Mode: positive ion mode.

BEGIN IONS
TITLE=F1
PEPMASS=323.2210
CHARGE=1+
67.0546 51 C5H7+
71.0858 100 C5H11+
79.0543 47 C6H7+
81.0701 79 C6H9+
93.0699 71 C7H9+
95.0855 91 C7H11+
99.0804 80 C6H11O+
107.0855 63 C8H11+
109.1012 62 C8H13+
119.0856 44 C9H11+
121.1012 44 C9H13+
123.0804 49 C8H11O+
125.0963 71 C8H13O+
135.0806 52 C9H11O+
137.0965 44 C9H13O+
149.0961 55 C10H13O+
193.1223 82 C12H17O2+
259.1691 97
273.1855 44
291.1947 61
305.2105 58 C19H29O3+
323.2202 62 precursor
END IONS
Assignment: Level 3: related to FA 18:3;O, with +CO (+27.9949 Da). 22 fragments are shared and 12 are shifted. Formula C19H30O4, [M+H]+. The link is tentative. Elutes at 3.9 min.

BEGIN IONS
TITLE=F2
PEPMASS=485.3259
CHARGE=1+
81.0700 42 C6H9+
95.0855 60 C7H11+
107.0856 68 C8H11+
109.1012 46 C8H13+
119.0856 54 C9H11+
121.1012 75 C9H13+
123.1167 43 C9H15+
133.1011 79 C10H13+
135.1168 49 C10H15+
145.1012 38 C11H13+
147.1168 77 C11H15+
149.1326 66 C11H17+
159.1168 53 C12H15+
161.1325 43 C12H17+
163.1118 60 C11H15O+
163.1481 100 C12H19+
173.1325 57 C13H17+
187.1482 62 C14H19+
203.1795 55 C15H23+
205.1588 40 C14H21O+
217.1588 43 C15H21O+
439.3211 46
END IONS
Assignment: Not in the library, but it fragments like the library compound (C=C(C)C1CCC2(C(=O)O)CCC3(C)C(CCC4C5(C)CCC(=O)C(C)(C)C5C(O)CC43C)C12) offset by +13.9793 = +O -H2. (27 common, 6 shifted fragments) Likely C30H44O5, observed as [M+H]+. Treat the relationship as a lead only. Elutes at 3.9 min.

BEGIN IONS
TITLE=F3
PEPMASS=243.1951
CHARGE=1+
55.0547 27 C4H7+
59.0496 51 C3H7O+
67.0546 21 C5H7+
69.0703 20 C5H9+
71.0858 94 C5H11+
81.0702 52 C6H9+
83.0857 34 C6H11+
85.0650 21
93.0700 23 C7H9+
95.0855 71 C7H11+
97.1012 33 C7H13+
99.0804 100 C6H11O+
107.0854 26 C8H11+
109.1013 62 C8H13+
123.0807 24 C8H11O+
123.1169 38 C9H15+
133.1013 32 C10H13+
179.1799 17
189.1639 36 C14H21+
207.1377 20
207.1745 17
243.1954 21 precursor
END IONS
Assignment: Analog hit: FA 18:1;O2 | [M+H-H2O]+ | delta -54.0470 | -C4H6. (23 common, 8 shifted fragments) Ion formula C14H27O3+. The formula is firmer than the structure. Elutes at 4.0 min.

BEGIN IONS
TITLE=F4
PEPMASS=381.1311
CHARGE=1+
67.0546 3 C5H7+
69.0702 3 C5H9+
71.0858 3 C5H11+
81.0700 5 C6H9+
85.0649 3 C5H9O+
93.0698 5 C7H9+
95.0854 6 C7H11+
99.0807 5 C6H11O+
107.0857 6 C8H11+
109.0647 3 C7H9O+
109.1013 5 C8H13+
111.0804 3 C7H11O+
119.0854 4 C9H11+
121.1015 4 C9H13+
123.0802 4 C8H11O+
125.0961 6 C8H13O+
127.1116 3 C8H15O+
133.1012 5 C10H13+
145.1011 3 C11H13+
147.1165 3 C11H15+
151.1115 3 C10H15O+
381.1309 100 precursor
END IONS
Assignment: Likely formula C20H22O6 ([M+Na]+, ion C20H22NaO6+). Elutes at 4.1 min.
Ranked candidates for C20H22O6 [M+Na]+: pinoresinol, COc1cc(C2OCC3C(c4ccc(O)c(OC)c4)OCC23)ccc1O (0.28); not listed (0.72)

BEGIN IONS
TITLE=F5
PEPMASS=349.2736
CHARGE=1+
81.0700 5 C6H9+
95.0855 6 C7H11+
107.0855 5 C8H11+
119.0855 6 C9H11+
121.1011 5 C9H13+
161.1325 4 C12H17+
191.1430 7 C13H19O+
303.2675 34 C21H35O+
331.2628 100 C22H35O2+
332.2660 10
END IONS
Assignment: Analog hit: Prostaglandin A1 | CCCCCC(O)C=CC1C=CC(=O)C1CCCCCCC(=O)O | [M+H-H2O]+ | delta +30.0470 | +C2H6. 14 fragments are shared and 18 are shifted. That gives C22H37O3+. The link is tentative. Elutes at 4.1 min.

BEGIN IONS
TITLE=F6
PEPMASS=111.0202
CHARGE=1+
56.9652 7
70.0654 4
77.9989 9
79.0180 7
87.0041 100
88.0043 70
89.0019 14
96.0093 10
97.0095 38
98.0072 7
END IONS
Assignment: Unassigned. Elutes at 4.2 min.

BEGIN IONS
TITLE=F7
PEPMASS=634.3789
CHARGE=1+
55.0547 11 C4H7+
67.0545 8 C5H7+
79.0544 5 C6H7+
81.0700 5 C6H9+
83.0857 12 C6H11+
93.0698 6 C7H9+
97.1012 45 C7H13+
107.0856 17 C8H11+
125.0961 75 C8H13O+
135.0803 12 C9H11O+
143.1066 5 C8H15O2+
153.0910 15 C9H13O2+
171.1016 12 C9H15O3+
189.1121 46 C9H17O4+
203.1277 15 C10H19O4+
227.1278 100 C12H19O4+
228.1311 5
245.1383 9 C12H21O5+
397.2220 33 C21H33O7+
415.2325 24 C21H35O8+
429.2484 40 C22H37O8+
599.3413 10 C31H51O11+
END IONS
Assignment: Likely formula C31H52O12 ([M+NH4]+, ion C31H56NO12+). Elutes at 4.3 min.

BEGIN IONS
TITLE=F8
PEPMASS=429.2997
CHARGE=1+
55.0547 31 C4H7+
81.0700 22 C6H9+
83.0492 18 C5H7O+
93.0699 62 C7H9+
95.0855 30 C7H11+
97.0648 100 C6H9O+
99.0440 36 C5H7O2+
101.0597 95 C5H9O2+
107.0855 27 C8H11+
109.0648 79 C7H9O+
109.1011 21 C8H13+
111.0807 19 C7H11O+
121.1011 22 C9H13+
125.0962 20 C8H13O+
129.0546 25 C6H9O3+
145.1012 19 C11H13+
253.1947 44 C19H25+
269.1899 32 C19H25O+
271.2052 63 C19H27O+
393.2789 49 C27H37O2+
411.2892 46 C27H39O3+
429.3031 34 precursor
END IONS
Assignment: Likely formula C27H40O4 ([M+H]+, ion C27H41O4+). Elutes at 4.3 min.

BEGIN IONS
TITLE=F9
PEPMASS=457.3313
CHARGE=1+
81.0701 49 C6H9+
93.0699 100 C7H9+
95.0856 60 C7H11+
98.9842 29
99.0441 23 C5H7O2+
107.0855 50 C8H11+
109.1011 36 C8H13+
111.0804 30 C7H11O+
119.0855 42 C9H11+
121.1013 36 C9H13+
125.0959 30 C8H13O+
133.1010 31 C10H13+
135.1167 31 C10H15+
145.1012 23 C11H13+
147.1171 22 C11H15+
159.1168 24 C12H15+
161.1323 22 C12H17+
175.1483 26 C13H19+
177.1640 52 C13H21+
439.3196 25 C29H43O3+
440.3541 23
457.3323 62 precursor
END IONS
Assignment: Composition C29H45O4+; not identified further. Elutes at 4.3 min.

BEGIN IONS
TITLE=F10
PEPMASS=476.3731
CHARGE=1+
58.0656 16 C3H8N+
60.0448 38 C2H6NO+
81.0700 30 C6H9+
89.0597 62
93.0699 14 C7H9+
95.0854 25 C7H11+
107.0855 25 C8H11+
109.1012 19 C8H13+
121.1011 17 C9H13+
133.0859 40
135.1168 19 C10H15+
147.1170 14 C11H15+
149.0962 43 C10H13O+
161.1325 15 C12H17+
187.1480 17 C14H19+
215.1792 16 C16H23+
255.2106 19 C19H27+
314.2471 27 C21H32NO+
399.3256 17 C27H43O2+
440.3524 100 C29H46NO2+
441.3560 14
458.3629 50 C29H48NO3+
END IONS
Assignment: Composition C29H50NO4+; not identified further. Likely class: Steroids and steroid derivatives. Elutes at 4.3 min.

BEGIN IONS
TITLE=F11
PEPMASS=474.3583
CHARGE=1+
60.0448 51 C2H6NO+
81.0700 50 C6H9+
93.0699 40 C7H9+
95.0855 58 C7H11+
107.0855 55 C8H11+
109.1011 40 C8H13+
119.0856 34 C9H11+
121.1009 40 C9H13+
133.1012 35 C10H13+
147.1169 40 C11H15+
161.1326 38 C12H17+
215.1795 64 C16H23+
255.2105 47 C19H27+
257.2260 39 C19H29+
274.2163 47 C18H28NO+
314.2466 64 C21H32NO+
391.1836 46
397.3102 64 C27H41O2+
409.1920 39
438.3365 71 C29H44NO2+
456.3475 100 C29H46NO3+
474.3610 89 precursor
END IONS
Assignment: Composition C29H48NO4+; not identified further. Elutes at 4.3 min.

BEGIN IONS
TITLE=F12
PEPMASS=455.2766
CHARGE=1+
57.0340 5 C3H5O+
57.0703 6 C4H9+
69.0702 7 C5H9+
71.0858 5 C5H11+
81.0700 6 C6H9+
83.0856 9 C6H11+
93.0699 12 C7H9+
95.0856 9 C7H11+
97.1012 8 C7H13+
98.9842 43 H4O4P+
107.0854 4 C8H11+
109.1012 7 C8H13+
111.1168 4 C8H15+
155.0104 100 C3H8O5P+
173.0209 13 C3H10O6P+
229.0474 14 C6H14O7P+
END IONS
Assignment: Composition C21H44O8P+; not identified further. Likely class: Glycerophospholipids. Elutes at 4.3 min.

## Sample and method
Source given for the study: environmental samples
Instrument: Q Exactive
Preparation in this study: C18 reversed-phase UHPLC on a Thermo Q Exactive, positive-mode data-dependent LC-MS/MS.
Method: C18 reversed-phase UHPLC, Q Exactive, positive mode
Study: EMP 500 Metabolomics
MassIVE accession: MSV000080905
